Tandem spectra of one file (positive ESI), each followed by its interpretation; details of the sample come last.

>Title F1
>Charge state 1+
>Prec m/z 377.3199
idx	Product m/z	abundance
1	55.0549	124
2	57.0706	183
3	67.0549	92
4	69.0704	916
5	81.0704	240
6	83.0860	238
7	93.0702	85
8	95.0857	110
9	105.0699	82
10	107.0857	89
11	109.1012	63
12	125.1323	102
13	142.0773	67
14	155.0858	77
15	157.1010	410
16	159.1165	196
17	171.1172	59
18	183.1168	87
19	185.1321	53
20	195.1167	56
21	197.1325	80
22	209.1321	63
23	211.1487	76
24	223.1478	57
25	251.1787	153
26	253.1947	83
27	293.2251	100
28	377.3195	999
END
Composition C28H41+; not identified further. RT = 8.7 min.
Peak formulas, by exact mass: 55.0549 = C4H7+; 57.0706 = C4H9+; 67.0549 = C5H7+; 69.0704 = C5H9+; 81.0704 = C6H9+; 83.0860 = C6H11+; 93.0702 = C7H9+; 95.0857 = C7H11+; 105.0699 = C8H9+; 107.0857 = C8H11+; 109.1012 = C8H13+; 125.1323 = C9H17+; 155.0858 = C12H11+; 157.1010 = C12H13+; 159.1165 = C12H15+; 171.1172 = C13H15+; 183.1168 = C14H15+; 185.1321 = C14H17+; 195.1167 = C15H15+; 197.1325 = C15H17+; 209.1321 = C16H17+; 211.1487 = C16H19+; 223.1478 = C17H19+; 251.1787 = C19H23+; 253.1947 = C19H25+; 377.3195 = precursor

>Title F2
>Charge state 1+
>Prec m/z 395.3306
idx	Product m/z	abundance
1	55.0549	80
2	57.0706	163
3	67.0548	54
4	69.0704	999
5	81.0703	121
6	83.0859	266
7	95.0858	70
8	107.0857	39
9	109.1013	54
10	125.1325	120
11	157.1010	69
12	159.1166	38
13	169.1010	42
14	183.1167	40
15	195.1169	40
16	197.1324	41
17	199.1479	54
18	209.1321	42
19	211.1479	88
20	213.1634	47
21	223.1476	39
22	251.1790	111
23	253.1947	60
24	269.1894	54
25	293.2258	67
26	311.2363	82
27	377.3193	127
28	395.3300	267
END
C28H43O+; most likely C28H42O as [M+H]+. No structure assigned. Likely class: Steroids and steroid derivatives. RT = 8.8 min.
Peak formulas, by exact mass: 55.0549 = C4H7+; 57.0706 = C4H9+; 67.0548 = C5H7+; 69.0704 = C5H9+; 81.0703 = C6H9+; 83.0859 = C6H11+; 95.0858 = C7H11+; 109.1013 = C8H13+; 125.1325 = C9H17+; 157.1010 = C12H13+; 169.1010 = C13H13+; 195.1169 = C15H15+; 197.1324 = C15H17+; 199.1479 = C15H19+; 209.1321 = C16H17+; 211.1479 = C16H19+; 213.1634 = C16H21+; 251.1790 = C19H23+; 253.1947 = C19H25+; 269.1894 = C19H25O+; 293.2258 = C22H29+; 311.2363 = C22H31O+; 377.3193 = C28H41+; 395.3300 = precursor
Structure candidates, most likely first: CC(C)C(C)C=CC(C)C1CC=C2C3=C(CCC21C)C1(C)CCC(O)CC1=CC3 as [M+H]+, p=0.34; Cerevisterol, CC(C)C(C)C=CC(C)C1CCC2C3=CC(O)C4(O)CC(O)CCC4(C)C3CCC21C as [M+H-2H2O]+, p=0.14; other, p=0.52

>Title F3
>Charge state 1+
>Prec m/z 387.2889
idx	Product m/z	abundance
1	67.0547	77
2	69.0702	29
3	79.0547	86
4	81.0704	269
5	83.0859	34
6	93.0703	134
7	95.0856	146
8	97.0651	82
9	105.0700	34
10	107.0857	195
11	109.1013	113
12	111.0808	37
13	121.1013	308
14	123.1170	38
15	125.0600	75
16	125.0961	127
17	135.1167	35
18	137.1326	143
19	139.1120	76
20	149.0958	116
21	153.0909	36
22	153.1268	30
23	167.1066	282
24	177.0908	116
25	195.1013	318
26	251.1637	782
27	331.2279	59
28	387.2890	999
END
Composition C25H39O3+; not identified further. RT = 8.8 min.
Peak formulas, by exact mass: 67.0547 = C5H7+; 79.0547 = C6H7+; 81.0704 = C6H9+; 83.0859 = C6H11+; 93.0703 = C7H9+; 95.0856 = C7H11+; 97.0651 = C6H9O+; 105.0700 = C8H9+; 107.0857 = C8H11+; 109.1013 = C8H13+; 111.0808 = C7H11O+; 121.1013 = C9H13+; 123.1170 = C9H15+; 125.0600 = C7H9O2+; 125.0961 = C8H13O+; 135.1167 = C10H15+; 137.1326 = C10H17+; 139.1120 = C9H15O+; 149.0958 = C10H13O+; 153.0909 = C9H13O2+; 167.1066 = C10H15O2+; 177.0908 = C11H13O2+; 195.1013 = C11H15O3+; 251.1637 = C15H23O3+; 331.2279 = C21H31O3+; 387.2890 = precursor

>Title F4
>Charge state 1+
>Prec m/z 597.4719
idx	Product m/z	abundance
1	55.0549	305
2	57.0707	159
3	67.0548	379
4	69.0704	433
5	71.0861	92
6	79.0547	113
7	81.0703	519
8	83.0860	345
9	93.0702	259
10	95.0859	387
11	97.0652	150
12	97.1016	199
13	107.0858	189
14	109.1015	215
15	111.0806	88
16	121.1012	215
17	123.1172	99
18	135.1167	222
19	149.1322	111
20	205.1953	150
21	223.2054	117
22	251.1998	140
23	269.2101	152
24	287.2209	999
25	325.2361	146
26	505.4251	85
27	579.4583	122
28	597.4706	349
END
Composition C35H65O7+; not identified further. This ion alone may not settle the call. RT = 8.8 min.
Peak formulas, by exact mass: 55.0549 = C4H7+; 57.0707 = C4H9+; 67.0548 = C5H7+; 69.0704 = C5H9+; 71.0861 = C5H11+; 79.0547 = C6H7+; 81.0703 = C6H9+; 83.0860 = C6H11+; 93.0702 = C7H9+; 95.0859 = C7H11+; 97.0652 = C6H9O+; 97.1016 = C7H13+; 107.0858 = C8H11+; 109.1015 = C8H13+; 111.0806 = C7H11O+; 121.1012 = C9H13+; 123.1172 = C9H15+; 135.1167 = C10H15+; 149.1322 = C11H17+; 205.1953 = C15H25+; 223.2054 = C15H27O+; 251.1998 = C16H27O2+; 269.2101 = C16H29O3+; 287.2209 = C16H31O4+; 325.2361 = C19H33O4+; 505.4251 = C32H57O4+; 597.4706 = precursor

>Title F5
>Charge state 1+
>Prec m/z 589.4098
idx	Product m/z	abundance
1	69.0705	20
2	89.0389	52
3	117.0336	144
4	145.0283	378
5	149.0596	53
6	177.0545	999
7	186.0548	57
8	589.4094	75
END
Ion formula probably C35H57O7+. RT = 8.9 min.
Peak formulas, by exact mass: 89.0389 = C7H5+; 117.0336 = C8H5O+; 145.0283 = C9H5O2+; 149.0596 = C9H9O2+; 177.0545 = C10H9O3+; 589.4094 = precursor

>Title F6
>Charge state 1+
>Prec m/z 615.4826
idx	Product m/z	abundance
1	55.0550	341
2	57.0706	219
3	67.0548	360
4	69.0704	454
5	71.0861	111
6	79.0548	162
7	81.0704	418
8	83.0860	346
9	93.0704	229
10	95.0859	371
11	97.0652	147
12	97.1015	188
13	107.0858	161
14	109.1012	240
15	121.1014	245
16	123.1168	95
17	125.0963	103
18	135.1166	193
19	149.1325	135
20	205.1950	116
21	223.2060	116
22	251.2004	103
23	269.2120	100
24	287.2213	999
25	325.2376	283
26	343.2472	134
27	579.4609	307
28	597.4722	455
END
C35H67O8+; most likely C35H66O8 as [M+H]+. No structure assigned. Likely class: Fatty Acyls. RT = 8.9 min.
Peak formulas, by exact mass: 55.0550 = C4H7+; 57.0706 = C4H9+; 67.0548 = C5H7+; 69.0704 = C5H9+; 71.0861 = C5H11+; 79.0548 = C6H7+; 81.0704 = C6H9+; 83.0860 = C6H11+; 93.0704 = C7H9+; 95.0859 = C7H11+; 97.0652 = C6H9O+; 97.1015 = C7H13+; 107.0858 = C8H11+; 109.1012 = C8H13+; 121.1014 = C9H13+; 123.1168 = C9H15+; 125.0963 = C8H13O+; 135.1166 = C10H15+; 149.1325 = C11H17+; 205.1950 = C15H25+; 223.2060 = C15H27O+; 251.2004 = C16H27O2+; 269.2120 = C16H29O3+; 287.2213 = C16H31O4+; 325.2376 = C19H33O4+; 343.2472 = C19H35O5+; 579.4609 = C35H63O6+; 597.4722 = C35H65O7+

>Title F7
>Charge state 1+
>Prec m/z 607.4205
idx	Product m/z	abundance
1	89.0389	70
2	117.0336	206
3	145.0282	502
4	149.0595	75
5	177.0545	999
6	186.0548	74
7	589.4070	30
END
C35H59O8+; most likely C35H58O8 as [M+H]+. No structure assigned. Likely class: Cinnamic acids and derivatives. RT = 8.9 min.
Peak formulas, by exact mass: 89.0389 = C7H5+; 117.0336 = C8H5O+; 145.0282 = C9H5O2+; 149.0595 = C9H9O2+; 177.0545 = C10H9O3+
Structure candidates for C35H58O8 [M+H]+, most likely first: COc1cc(C=CC(=O)OCCCCCCCCCCCCCCCCCCCCCC(=O)OCC(O)CO)ccc1O (in silico), p=0.19; other, p=0.81

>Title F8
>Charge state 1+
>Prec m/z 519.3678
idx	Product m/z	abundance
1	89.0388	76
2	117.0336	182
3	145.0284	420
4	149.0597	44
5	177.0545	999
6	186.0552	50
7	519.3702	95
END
Ion formula probably C31H51O6+. Likely class: Cinnamic acids and derivatives. RT = 8.9 min.
Peak formulas, by exact mass: 89.0388 = C7H5+; 117.0336 = C8H5O+; 145.0284 = C9H5O2+; 149.0597 = C9H9O2+; 177.0545 = C10H9O3+; 519.3702 = precursor

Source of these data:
MS platform: Q Exactive Plus
Sample: method: C18 reverse phase, positive mode, Q Exactive Plus; setting: city: Ladera Ranch; extract: methanol/dichloromethane/ethyl acetate/acetonitrile 1:1:1:1; material: backyard soil; state: CA
Data set: Universtiy of Oklahoma USA soils 2019
Repository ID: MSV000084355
